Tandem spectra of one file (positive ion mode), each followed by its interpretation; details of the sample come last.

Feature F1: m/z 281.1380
55.0551 | 73 = C4H7+; 57.0340 | 134 = C3H5O+; 57.0708 | 84 = C4H9+; 61.0293 | 78 = C2H5O2+
67.0546 | 128 = C5H7+; 69.0338 | 385 = C4H5O+; 69.0701 | 185 = C5H9+; 71.0859 | 107 = C5H11+
79.0544 | 96 = C6H7+; 81.0700 | 239 = C6H9+; 83.0493 | 145 = C5H7O+; 83.0857 | 148 = C6H11+
85.0284 | 127 = C4H5O2+; 93.0701 | 94 = C7H9+; 95.0855 | 209 = C7H11+; 97.1024 | 122
99.0814 | 76 = C6H11O+; 107.0856 | 538 = C8H11+; 108.0902 | 78; 109.1014 | 131 = C8H13+
111.0455 | 100; 119.0857 | 118 = C9H11+; 121.1014 | 105; 123.1185 | 90
129.0562 | 106; 135.0806 | 999 = C9H11O+; 136.0842 | 106; 147.0674 | 101
Which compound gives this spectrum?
The ion is C15H21O5+. Observed at 4.9 min.

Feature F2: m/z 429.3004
81.0700 | 190 = C6H9+; 95.0855 | 198 = C7H11+; 97.0648 | 120 = C6H9O+; 97.1012 | 116 = C7H13+
107.0856 | 123 = C8H11+; 109.1013 | 156 = C8H13+; 121.1013 | 112; 131.0858 | 95 = C10H11+
135.1171 | 93 = C10H15+; 145.1014 | 129 = C11H13+; 149.0964 | 113 = C10H13O+; 155.0856 | 260 = C12H11+
157.1012 | 114 = C12H13+; 165.0911 | 438 = C10H13O2+; 169.1013 | 100 = C13H13+; 173.0962 | 272 = C12H13O+
183.1171 | 220 = C14H15+; 197.1327 | 95 = C15H17+; 209.1329 | 172 = C16H17+; 210.1400 | 170 = C16H18+•
211.1480 | 145 = C16H19+; 267.1736 | 101 = C19H23O+; 353.2473 | 360 = C24H33O2+; 354.2505 | 127
393.2790 | 239 = C27H37O2+; 411.2892 | 999 = C27H39O3+; 412.2924 | 356; 429.3006 | 279 = precursor
Which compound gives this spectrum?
The ion is C27H41O4+. Likely class: Steroids and steroid derivatives. Observed at 5.2 min.

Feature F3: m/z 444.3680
60.0812 | 94 = C3H10N+; 67.0545 | 31; 69.0701 | 34; 71.0856 | 29
81.0700 | 84 = C6H9+; 83.0857 | 50 = C6H11+; 85.0285 | 646 = C4H5O2+; 86.0318 | 29
86.0964 | 35; 93.0697 | 36; 95.0855 | 93 = C7H11+; 107.0855 | 46 = C8H11+
109.1013 | 83 = C8H13+; 119.0856 | 47 = C9H11+; 121.1015 | 49; 135.1169 | 38
144.1022 | 51 = C7H14NO2+; 147.1170 | 30; 149.0962 | 999 = C10H13O+; 149.1320 | 32
150.0996 | 77; 165.0910 | 76 = C10H13O2+; 189.1281 | 38; 216.1234 | 39
241.1951 | 52 = C18H25+; 287.2000 | 37; 357.2783 | 44; 444.3687 | 326 = precursor
Annotation?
acylcarnitine; CAR 18:0;O; C25H49NO5; [M+H]+. The places of the oxygens and of any double bond are not determined. Observed at 5.0 min.

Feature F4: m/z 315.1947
67.0545 | 23; 69.0701 | 25; 76.0395 | 49; 81.0700 | 39
83.0857 | 22; 95.0855 | 47; 107.0856 | 35 = C8H11+; 109.1012 | 35
121.1011 | 27; 123.1170 | 23; 131.0857 | 44 = C10H11+; 133.1014 | 21
145.0650 | 34 = C10H9O+; 147.0806 | 43 = C10H11O+; 147.1171 | 24 = C11H15+; 149.0961 | 39
171.0804 | 35 = C12H11O+; 187.1120 | 999 = C13H15O+; 188.1153 | 160; 199.1120 | 78 = C14H15O+
213.1275 | 54 = C15H17O+; 227.1431 | 68 = C16H19O+; 253.1949 | 34 = C19H25+; 269.1895 | 102 = C19H25O+
270.1938 | 30; 271.2053 | 40 = C19H27O+; 299.1999 | 25; 315.1950 | 543 = precursor
Best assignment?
Formula C20H26O3, ion [M+H]+. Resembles 1,4a-dimethyl-9-oxo-7-propan-2-yl-3,4,10,10a-tetrahydro-2H-phenanthrene-1-carboxylic acid (CC(C)c1ccc2c(c1)C(=O)CC1C(C)(C(=O)O)CCCC21C) but not peak for peak; possibly an isomer. Belongs to Prenol lipids. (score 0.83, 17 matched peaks). Observed at 5.2 min.

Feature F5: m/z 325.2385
67.0545 | 129; 69.0702 | 142; 71.0858 | 283; 79.0544 | 117 = C6H7+
81.0700 | 286 = C6H9+; 83.0856 | 104 = C6H11+; 93.0699 | 196 = C7H9+; 95.0856 | 288 = C7H11+
99.0804 | 293 = C6H11O+; 105.0700 | 136 = C8H9+; 107.0856 | 171 = C8H11+; 109.0649 | 126 = C7H9O+
109.1012 | 150 = C8H13+; 119.0857 | 149 = C9H11+; 121.1013 | 142; 131.0857 | 120 = C10H11+
133.1013 | 149 = C10H13+; 135.1187 | 110; 139.1120 | 102 = C9H15O+; 145.1013 | 107 = C11H13+
147.1189 | 104; 165.1275 | 537 = C11H17O+; 181.1587 | 158 = C12H21O+; 261.2212 | 188 = C18H29O+
289.2157 | 467 = C19H29O2+; 290.2195 | 128; 307.2260 | 999 = C19H31O3+; 308.2295 | 239
Best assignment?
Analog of FA 18:2;O; mass difference +27.9949, +CO. Ion C19H33O4+, neutral C19H32O4. The formula is firmer than the structure. Observed at 5.2 min.

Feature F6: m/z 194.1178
57.0707 | 42 = C4H9+; 58.0656 | 127 = C3H8N+; 67.0547 | 94 = C5H7+; 69.0707 | 59 = C5H9+
79.0549 | 56 = C6H7+; 81.0700 | 235 = C6H9+; 83.0863 | 43 = C6H11+; 93.0699 | 162 = C7H9+
95.0492 | 309 = C6H7O+; 95.0855 | 100 = C7H11+; 105.0709 | 40 = C8H9+; 107.0856 | 102 = C8H11+
109.1020 | 49 = C8H13+; 113.9637 | 130; 121.1026 | 50; 123.0819 | 47
131.9742 | 78; 133.1015 | 99 = C10H13+; 135.0443 | 548 = C8H7O2+; 135.1171 | 242 = C10H15+
136.0492 | 56; 139.1120 | 89 = C9H15O+; 149.0598 | 93 = C9H9O2+; 149.1324 | 67
159.1168 | 64; 167.0703 | 371; 177.1279 | 84; 194.1178 | 999 = precursor
What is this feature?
The ion is C11H16NO2+. Observed at 5.2 min.

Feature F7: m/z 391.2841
57.0704 | 120 = C4H9+; 71.0858 | 167 = C5H11+; 81.0700 | 134 = C6H9+; 95.0855 | 139 = C7H11+
105.0699 | 109 = C8H9+; 107.0855 | 111 = C8H11+; 109.1013 | 106 = C8H13+; 121.1014 | 98
133.1013 | 131 = C10H13+; 135.1171 | 98 = C10H15+; 145.1014 | 315 = C11H13+; 147.1170 | 144 = C11H15+
149.0235 | 999 = C8H5O3+; 149.1326 | 140 = C11H17+; 159.1168 | 222 = C12H15+; 161.1325 | 126 = C12H17+
167.0339 | 115 = C8H7O4+; 173.1327 | 99 = C13H17+; 199.1482 | 113 = C15H19+; 213.1641 | 110 = C16H21+
215.1796 | 126 = C16H23+; 309.2568 | 490 = C23H33+; 310.2602 | 141; 337.2521 | 212 = C24H33O+
355.2631 | 781 = C24H35O2+; 356.2665 | 264; 357.2783 | 242; 373.2737 | 317 = C24H37O3+
What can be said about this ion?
The ion is C24H39O4+. Likely class: Steroids and steroid derivatives. Observed at 5.1 min.

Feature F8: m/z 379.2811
67.0546 | 252 = C5H7+; 69.0702 | 775 = C5H9+; 71.0501 | 142 = C4H7O+; 71.0859 | 115 = C5H11+
73.0650 | 119 = C4H9O+; 79.0544 | 205 = C6H7+; 81.0701 | 448 = C6H9+; 83.0859 | 110 = C6H11+
91.0542 | 277 = C7H7+; 93.0699 | 273 = C7H9+; 95.0855 | 345 = C7H11+; 101.0962 | 587 = C6H13O+
105.0700 | 263 = C8H9+; 107.0868 | 235; 109.1013 | 147 = C8H13+; 117.0702 | 114 = C9H9+
119.0856 | 315 = C9H11+; 121.1013 | 225; 131.0856 | 220 = C10H11+; 133.1013 | 208 = C10H13+
135.1171 | 193 = C10H15+; 143.0859 | 108 = C11H11+; 145.1013 | 172 = C11H13+; 147.1169 | 204 = C11H15+
159.1169 | 164 = C12H15+; 183.1409 | 132; 347.2581 | 271 = C22H35O3+; 379.2822 | 999 = precursor
What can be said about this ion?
The ion is C23H39O4+. Observed at 5.2 min.

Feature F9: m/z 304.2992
58.0656 | 192 = C3H8N+; 69.0702 | 12; 81.0701 | 14; 91.0542 | 580 = C7H7+
92.0575 | 48; 93.0698 | 16; 95.0855 | 16; 149.0962 | 16
212.2374 | 300 = C14H30N+; 213.2409 | 53; 304.2991 | 999 = precursor
What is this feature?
[M]+ of C21H38N: Benzododecinium, CCCCCCCCCCCC[N+](C)(C)Cc1ccccc1, or an isomer much like it. Likely class: Benzene and substituted derivatives. Observed at 5.1 min.
Chance of each structure for C21H38N [M]+: Benzododecinium, CCCCCCCCCCCC[N+](C)(C)Cc1ccccc1: 95% | not listed: 5%

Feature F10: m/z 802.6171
81.0699 | 34; 95.0854 | 28; 121.1012 | 29; 135.1169 | 51 = C10H15+
147.1168 | 32; 149.1324 | 34; 161.1323 | 41 = C12H17+; 163.1480 | 28
175.1481 | 42 = C13H19+; 181.1222 | 27; 189.1638 | 33; 195.1381 | 52 = C12H19O2+
215.1793 | 65 = C16H23+; 221.1534 | 47 = C14H21O2+; 229.1947 | 34; 243.2103 | 39
247.1687 | 40; 261.1842 | 26; 275.1996 | 26; 321.2568 | 42 = C24H33+
339.2679 | 114 = C24H35O+; 340.2711 | 33; 355.2631 | 31; 357.2785 | 999 = C24H37O2+
358.2817 | 277; 373.2733 | 39; 375.2888 | 74 = C24H39O3+; 410.3263 | 58 = C24H44NO4+
Which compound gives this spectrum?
The ion is C48H84NO8+. Another ion of the same compound would help confirm this. Observed at 5.0 min.

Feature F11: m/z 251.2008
55.0183 | 364 = C3H3O+; 55.0547 | 355 = C4H7+; 57.0703 | 151 = C4H9+; 67.0546 | 532 = C5H7+
69.0702 | 296 = C5H9+; 79.0544 | 243 = C6H7+; 81.0700 | 829 = C6H9+; 83.0857 | 250 = C6H11+
85.0657 | 108 = C5H9O+; 93.0709 | 417 = C7H9+; 95.0855 | 796 = C7H11+; 97.1013 | 330 = C7H13+
107.0856 | 382 = C8H11+; 109.1013 | 566 = C8H13+; 119.0856 | 119 = C9H11+; 121.1013 | 499
123.1169 | 282 = C9H15+; 125.0963 | 999 = C8H13O+; 133.1031 | 167; 135.1170 | 350 = C10H15+
137.0966 | 107 = C9H13O+; 137.1330 | 114 = C10H17+; 149.1328 | 144 = C11H17+; 155.1069 | 167 = C9H15O2+
205.1955 | 122 = C15H25+; 215.1832 | 127; 233.1899 | 131 = C16H25O+; 251.2008 | 358 = precursor
Identity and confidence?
The ion is C16H27O2+. Observed at 5.2 min.

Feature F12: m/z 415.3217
81.0700 | 240 = C6H9+; 93.0709 | 123 = C7H9+; 95.0855 | 291 = C7H11+; 97.1012 | 129 = C7H13+
105.0712 | 94; 106.0499 | 130; 107.0856 | 218 = C8H11+; 109.1012 | 203 = C8H13+
119.0857 | 999 = C9H11+; 120.0905 | 124; 121.1012 | 201; 123.1168 | 96 = C9H15+
133.1013 | 170 = C10H13+; 135.1170 | 197 = C10H15+; 145.0629 | 221; 145.1014 | 175 = C11H13+
147.1170 | 205 = C11H15+; 149.1325 | 133 = C11H17+; 159.1168 | 216 = C12H15+; 161.1324 | 231 = C12H17+
201.1642 | 109 = C15H21+; 213.1641 | 113 = C16H21+; 215.1795 | 108 = C16H23+; 255.2111 | 102 = C19H27+
357.2784 | 209 = C24H37O2+; 397.3104 | 440 = C27H41O2+; 398.3132 | 182; 399.3298 | 106
What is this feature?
The ion is C27H43O3+. Likely class: Steroids and steroid derivatives. Observed at 5.1 min.

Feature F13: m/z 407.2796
81.0700 | 186 = C6H9+; 93.0699 | 204 = C7H9+; 95.0855 | 579 = C7H11+; 105.0699 | 105 = C8H9+
107.0856 | 179 = C8H11+; 109.1013 | 157 = C8H13+; 119.0857 | 121 = C9H11+; 121.1013 | 135
133.1014 | 127 = C10H13+; 135.1170 | 116 = C10H15+; 145.1014 | 198 = C11H13+; 147.1169 | 134 = C11H15+
149.1326 | 110 = C11H17+; 159.1167 | 147 = C12H15+; 199.1484 | 139 = C15H19+; 213.1641 | 175 = C16H21+
215.1829 | 112; 307.2409 | 131 = C23H31+; 309.2568 | 233 = C23H33+; 325.2520 | 205 = C23H33O+
335.2362 | 313 = C24H31O+; 353.2474 | 999 = C24H33O2+; 354.2506 | 315; 355.2627 | 385
371.2580 | 600 = C24H35O3+; 372.2614 | 231; 373.2733 | 259; 407.2810 | 164 = precursor
Best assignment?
C24H39O5+; most likely C24H38O5 as [M+H]+. No structure assigned. Likely class: Steroids and steroid derivatives. Observed at 5.0 min.

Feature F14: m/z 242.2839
57.0704 | 483 = C4H9+; 58.0741 | 27; 67.0550 | 26; 69.0702 | 29 = C5H9+
71.0858 | 348 = C5H11+; 72.0897 | 25; 81.0701 | 79; 83.0863 | 25 = C6H11+
85.1013 | 205 = C6H13+; 91.0551 | 23; 93.0708 | 25; 95.0854 | 88
97.1012 | 29 = C7H13+; 107.0868 | 25; 109.1013 | 56; 119.0872 | 19
121.1027 | 23; 123.1184 | 24; 133.1017 | 35; 135.1171 | 35
145.1031 | 18; 147.1169 | 52; 149.1327 | 33; 159.1189 | 22
161.1348 | 22; 173.1347 | 18; 187.1511 | 33; 242.2841 | 999 = precursor
What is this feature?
The ion is C16H36N+. Likely class: Organonitrogen compounds. Observed at 5.1 min.

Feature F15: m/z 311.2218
55.0548 | 57 = C4H7+; 57.0703 | 63 = C4H9+; 67.0546 | 122 = C5H7+; 69.0703 | 104 = C5H9+
71.0858 | 143 = C5H11+; 79.0544 | 54 = C6H7+; 81.0700 | 197 = C6H9+; 83.0856 | 90 = C6H11+
93.0700 | 94 = C7H9+; 95.0856 | 180 = C7H11+; 97.1013 | 95 = C7H13+; 99.0805 | 96 = C6H11O+
105.0700 | 63 = C8H9+; 107.0856 | 107 = C8H11+; 109.1013 | 121 = C8H13+; 119.0857 | 57 = C9H11+
121.1013 | 99; 125.0978 | 87; 133.1014 | 81 = C10H13+; 135.1172 | 87 = C10H15+
147.1189 | 57; 165.1274 | 64 = C11H17O+; 185.0992 | 97; 275.2002 | 116 = C18H27O2+
277.2160 | 61; 293.2106 | 999 = C18H29O3+; 294.2138 | 258; 295.2264 | 73
Identity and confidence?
The ion is C18H31O4+. Observed at 5.1 min.

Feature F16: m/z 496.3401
60.0812 | 54 = C3H10N+; 86.0965 | 193 = C5H12N+; 104.1069 | 963 = C5H14NO+; 105.1102 | 53
124.9999 | 66 = C2H6O4P+; 184.0734 | 999 = C5H15NO4P+; 185.0770 | 58; 478.3295 | 39
496.3400 | 102 = precursor
Which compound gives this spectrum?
[M+H]+ of LPC 16:0, C24H50NO7P (rule-based lipid annotation). The spectrum gives chain length, not branching or attachment site. Observed at 5.2 min.

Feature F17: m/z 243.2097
57.0704 | 61 = C4H9+; 69.0703 | 27 = C5H9+; 71.0858 | 47 = C5H11+; 81.0700 | 177 = C6H9+
85.1015 | 27 = C6H13+; 91.0550 | 30 = C7H7+; 93.0699 | 62 = C7H9+; 95.0855 | 191 = C7H11+
105.0699 | 68 = C8H9+; 107.0856 | 93 = C8H11+; 109.1013 | 86 = C8H13+; 119.0857 | 52 = C9H11+
121.1014 | 93; 123.1169 | 30 = C9H15+; 131.0858 | 44 = C10H11+; 133.1013 | 104 = C10H13+
135.1171 | 142 = C10H15+; 145.1014 | 45 = C11H13+; 147.1170 | 171 = C11H15+; 149.1327 | 144 = C11H17+
159.1171 | 45 = C12H15+; 161.1324 | 89 = C12H17+; 163.1480 | 28 = C12H19+; 173.1328 | 69 = C13H17+
187.1483 | 140 = C14H19+; 201.1672 | 66; 225.1640 | 50; 243.2105 | 999 = precursor
Identity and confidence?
The ion is C18H27+. Observed at 5.1 min.

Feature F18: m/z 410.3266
81.0700 | 76 = C6H9+; 95.0855 | 64 = C7H11+; 107.0856 | 47 = C8H11+; 109.1025 | 48
121.1012 | 57; 133.1013 | 39 = C10H13+; 135.1169 | 88 = C10H15+; 147.1169 | 60 = C11H15+
149.1325 | 63 = C11H17+; 161.1323 | 69 = C12H17+; 163.1481 | 49 = C12H19+; 175.1482 | 66 = C13H19+
181.1223 | 38 = C11H17O2+; 189.1639 | 51 = C14H21+; 195.1382 | 73 = C12H19O2+; 203.1795 | 36
215.1793 | 103 = C16H23+; 221.1535 | 69 = C14H21O2+; 229.1948 | 49; 243.2103 | 57
247.1687 | 61; 261.1844 | 40; 275.1998 | 42; 321.2570 | 57 = C24H33+
339.2679 | 126 = C24H35O+; 340.2713 | 37; 357.2786 | 999 = C24H37O2+; 358.2819 | 299
Best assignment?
Level 2: Deoxycholic acid | C24H40O4 | [M+NH4]+ | CC(CCC(=O)O)C1CCC2C3CCC4CC(O)CCC4(C)C3CC(O)C12C The spectrum does not separate it from ChenoDeoxyCholic acid (CC(CCC(=O)O)C1CCC2C3C(O)CC4CC(O)CCC4(C)C3CCC12C). Class: Steroids and steroid derivatives. Observed at 5.0 min.

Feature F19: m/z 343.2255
67.0546 | 557 = C5H7+; 69.0702 | 434 = C5H9+; 79.0544 | 476 = C6H7+; 81.0700 | 766 = C6H9+
83.0857 | 392 = C6H11+; 91.0542 | 593 = C7H7+; 93.0699 | 798 = C7H9+; 95.0855 | 802 = C7H11+
105.0700 | 518 = C8H9+; 107.0856 | 563 = C8H11+; 109.1013 | 544 = C8H13+; 117.0714 | 474
119.0858 | 532 = C9H11+; 121.1013 | 432; 131.0858 | 590 = C10H11+; 133.1014 | 609 = C10H13+
135.1173 | 369 = C10H15+; 137.0599 | 678 = C8H9O2+; 143.0857 | 340 = C11H11+; 145.1013 | 439 = C11H13+
147.1190 | 372; 159.1189 | 315; 169.1037 | 284; 171.1167 | 324 = C13H15+
277.1793 | 999 = C17H25O3+; 295.1893 | 433; 325.2159 | 316 = C22H29O2+; 343.2258 | 318 = precursor
Which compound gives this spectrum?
The ion is C22H31O3+. Observed at 5.1 min.

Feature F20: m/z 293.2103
67.0546 | 168 = C5H7+; 69.0702 | 123 = C5H9+; 71.0858 | 150 = C5H11+; 79.0544 | 89 = C6H7+
81.0700 | 256 = C6H9+; 83.0856 | 106 = C6H11+; 93.0699 | 144 = C7H9+; 95.0491 | 136 = C6H7O+
95.0855 | 214 = C7H11+; 97.1012 | 105 = C7H13+; 99.0804 | 125 = C6H11O+; 106.0651 | 87
107.0856 | 121 = C8H11+; 109.1013 | 126 = C8H13+; 119.0856 | 82 = C9H11+; 121.1013 | 117
125.0962 | 80 = C8H13O+; 133.1014 | 97 = C10H13+; 135.1170 | 95 = C10H15+; 137.0600 | 257 = C8H9O2+
147.1171 | 84 = C11H15+; 151.1118 | 247 = C10H15O+; 163.1118 | 95 = C11H15O+; 165.1274 | 80 = C11H17O+
275.2000 | 138 = C18H27O2+; 277.1839 | 106; 277.2197 | 186; 293.2104 | 999 = precursor
What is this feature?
The ion is C18H29O3+. Observed at 5.1 min.

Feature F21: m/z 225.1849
55.0547 | 72 = C4H7+; 57.0704 | 122 = C4H9+; 67.0546 | 145 = C5H7+; 69.0702 | 140 = C5H9+
71.0494 | 338 = C4H7O+; 71.0858 | 158 = C5H11+; 81.0700 | 278 = C6H9+; 83.0856 | 96 = C6H11+
85.0649 | 44 = C5H9O+; 85.1012 | 99 = C6H13+; 91.0551 | 23; 93.0699 | 35
95.0855 | 316 = C7H11+; 96.0897 | 24; 97.1012 | 89 = C7H13+; 105.0710 | 21
107.0857 | 33; 109.1013 | 172 = C8H13+; 111.1170 | 31; 119.0868 | 25
123.1168 | 82 = C9H15+; 133.1014 | 47; 137.1327 | 35; 147.1187 | 30
155.1435 | 45 = C10H19O+; 189.1666 | 27; 197.1903 | 999 = C13H25O+; 198.1937 | 169
Which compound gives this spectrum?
The ion is C14H25O2+. Likely class: Fatty Acyls. Observed at 5.2 min.

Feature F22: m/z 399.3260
81.0700 | 605 = C6H9+; 93.0699 | 271 = C7H9+; 95.0855 | 621 = C7H11+; 97.1012 | 230 = C7H13+
105.0699 | 234 = C8H9+; 107.0856 | 398 = C8H11+; 109.1013 | 472 = C8H13+; 119.0858 | 268 = C9H11+
121.1013 | 422; 133.0610 | 225; 133.1013 | 282 = C10H13+; 135.1170 | 493 = C10H15+
147.1170 | 442 = C11H15+; 149.0963 | 402 = C10H13O+; 149.1326 | 327 = C11H17+; 159.1166 | 201 = C12H15+
161.1324 | 485 = C12H17+; 175.1482 | 365 = C13H19+; 189.1640 | 320 = C14H21+; 201.1639 | 280 = C15H21+
203.1799 | 259 = C15H23+; 215.1795 | 463 = C16H23+; 229.1951 | 215 = C17H25+; 243.2104 | 247 = C18H27+
257.2259 | 195 = C19H29+; 357.2789 | 260 = C24H37O2+; 358.2821 | 290; 399.3261 | 999 = precursor
Annotation?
C27H43O2+; most likely C27H46O4 as [M+H-2H2O]+. No structure assigned. Likely class: Steroids and steroid derivatives. Observed at 5.1 min.
Chance of each structure: 3beta,7beta-Dihydroxy-5beta-cholestan-26-oic acid, CC(CCCC(C)C1CCC2C3C(O)CC4CC(O)CCC4(C)C3CCC12C)C(=O)O as [M+H-2H2O]+: 21% | 3-hydroxy-5-cholestenoic acid, CC(CCCC(C)C1CCC2C3CC=C4CC(O)CCC4(C)C3CCC12C)C(=O)O as [M+H-H2O]+: 20% | not listed: 59%

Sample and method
Species: Mus musculus
Instrument: Q-Exactive
Preparation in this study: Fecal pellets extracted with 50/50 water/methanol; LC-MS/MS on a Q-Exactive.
Treatment: room air control
Genotype: LDLR knockout
Cage: 12
Time: collection 4
Dose: 4 weeks
Latitude and longitude as deposited: 32.84 N, 117.26 W
Material: feces
Setting: On counter
Medium: high-fat diet
Extract: 50/50 water/methanol
Study: Mouse Fecal Metabolites
